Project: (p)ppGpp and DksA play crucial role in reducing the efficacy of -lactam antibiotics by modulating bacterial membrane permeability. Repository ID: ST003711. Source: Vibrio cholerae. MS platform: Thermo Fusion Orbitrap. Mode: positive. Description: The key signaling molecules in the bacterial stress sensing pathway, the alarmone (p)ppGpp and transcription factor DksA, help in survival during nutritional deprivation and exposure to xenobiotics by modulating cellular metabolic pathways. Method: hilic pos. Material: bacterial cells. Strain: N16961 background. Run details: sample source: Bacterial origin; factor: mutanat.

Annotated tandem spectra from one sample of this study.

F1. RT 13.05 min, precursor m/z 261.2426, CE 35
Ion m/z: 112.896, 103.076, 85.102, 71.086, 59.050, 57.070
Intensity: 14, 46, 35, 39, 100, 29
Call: Likely formula C15H32O3 ([M+H]+, ion C15H33O3+). Likely class: Organooxygen compounds.
Chance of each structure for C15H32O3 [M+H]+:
- 1-[2-(2-methoxyethoxy)ethoxy]decane, CCCCCCCCCCOCCOCCOC: 0.45
- none of these: 0.55
Assigned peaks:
- m/z 57.070 C4H9+
- m/z 59.050 C3H7O+
- m/z 71.086 C5H11+
- m/z 85.102 C6H13+
- m/z 103.076 C5H11O2+

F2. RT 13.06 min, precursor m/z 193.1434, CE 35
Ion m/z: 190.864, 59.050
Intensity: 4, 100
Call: The ion is C9H21O4+.
Chance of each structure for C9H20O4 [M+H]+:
- 2-[2-(2-hydroxypropoxy)propoxy]propan-1-ol, CC(O)COC(C)COC(C)CO: 0.28
- 3-[3-(3-hydroxypropoxy)propoxy]propan-1-ol, OCCCOCCCOCCCO: 0.10
- CC(CO)OCCCOCCCO (in silico): 0.03
- none of these: 0.59
Assigned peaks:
- m/z 59.050 C3H7O+

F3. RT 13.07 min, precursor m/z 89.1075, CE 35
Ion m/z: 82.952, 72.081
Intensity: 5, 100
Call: Likely formula C4H12N2 ([M+H]+, ion C4H13N2+). Likely class: Organonitrogen compounds.
Chance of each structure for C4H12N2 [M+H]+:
- Putrescine, NCCCCN: 0.37
- 1,1-Dimethylethylenediamine, CN(C)CCN: 0.05
- none of these: 0.58
Assigned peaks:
- m/z 72.081 C4H10N+ loss of NH3

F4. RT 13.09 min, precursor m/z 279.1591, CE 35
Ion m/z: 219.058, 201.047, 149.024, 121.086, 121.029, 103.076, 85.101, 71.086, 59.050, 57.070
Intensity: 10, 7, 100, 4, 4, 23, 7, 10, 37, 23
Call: The ion is C16H23O4+. Likely class: Benzene and substituted derivatives.
Chance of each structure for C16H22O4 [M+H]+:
- Dibutyl phthalate, CCCCOC(=O)c1ccccc1C(=O)OCCCC: 0.31
- Octyl hydrogen phthalate, CCCCCCCCOC(=O)c1ccccc1C(=O)O: 0.07
- Diisobutyl phthalate, CC(C)COC(=O)c1ccccc1C(=O)OCC(C)C: 0.07
- none of these: 0.55
Assigned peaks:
- m/z 57.070 C4H9+
- m/z 59.050 C3H7O+
- m/z 71.086 C5H11+
- m/z 85.101 C6H13+
- m/z 103.076 C5H11O2+
- m/z 121.029 C7H5O2+
- m/z 121.086 C5H13O3+
- m/z 149.024 C8H5O3+

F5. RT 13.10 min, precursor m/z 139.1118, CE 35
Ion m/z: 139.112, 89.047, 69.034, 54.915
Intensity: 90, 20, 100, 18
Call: The ion is C9H15O+.
Chance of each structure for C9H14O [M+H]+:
- Isophorone, CC1=CC(=O)CC(C)(C)C1: 0.34
- none of these: 0.66
Assigned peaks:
- m/z 69.034 C4H5O+ loss of C5H10
- m/z 139.112 C9H15O+ (precursor)

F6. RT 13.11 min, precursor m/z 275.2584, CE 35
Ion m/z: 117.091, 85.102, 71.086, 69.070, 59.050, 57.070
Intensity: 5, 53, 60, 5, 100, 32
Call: Likely formula C16H34O3 ([M+H]+, ion C16H35O3+).
Chance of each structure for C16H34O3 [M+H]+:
- 1-(1-decoxypropan-2-yloxy)propan-2-ol, CCCCCCCCCCOCC(C)OCC(C)O: 0.11
- CC(C)CCCC(C)CCOCC(C)OCC(C)O (in silico): 0.08
- none of these: 0.81
Assigned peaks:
- m/z 57.070 C4H9+
- m/z 59.050 C3H7O+
- m/z 69.070 C5H9+
- m/z 71.086 C5H11+
- m/z 85.102 C6H13+
- m/z 117.091 C6H13O2+

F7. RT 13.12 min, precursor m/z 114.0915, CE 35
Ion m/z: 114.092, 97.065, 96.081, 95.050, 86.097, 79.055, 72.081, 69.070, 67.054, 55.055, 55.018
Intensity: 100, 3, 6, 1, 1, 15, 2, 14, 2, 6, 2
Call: The ion is C6H12NO+.
Assigned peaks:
- m/z 55.018 C3H3O+ loss of C3H9N
- m/z 55.055 C4H7+ loss of C2H5NO
- m/z 67.054 C5H7+ loss of CH5NO
- m/z 69.070 C5H9+ loss of CH3NO
- m/z 72.081 C4H10N+ loss of C2H2O
- m/z 79.055 C6H7+ loss of H2O + NH3
- m/z 86.097 C5H12N+ loss of CO
- m/z 96.081 C6H10N+ loss of H2O
- m/z 97.065 C6H9O+ loss of NH3
- m/z 114.092 C6H12NO+ (precursor)

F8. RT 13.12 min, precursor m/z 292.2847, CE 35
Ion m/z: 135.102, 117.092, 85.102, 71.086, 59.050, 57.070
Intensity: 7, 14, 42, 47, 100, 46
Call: Likely formula C16H34O3 ([M+NH4]+, ion C16H38NO3+).
Assigned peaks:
- m/z 57.070 C4H9+
- m/z 59.050 C3H7O+
- m/z 71.086 C5H11+
- m/z 85.102 C6H13+
- m/z 117.092 C6H13O2+
- m/z 135.102 C6H15O3+
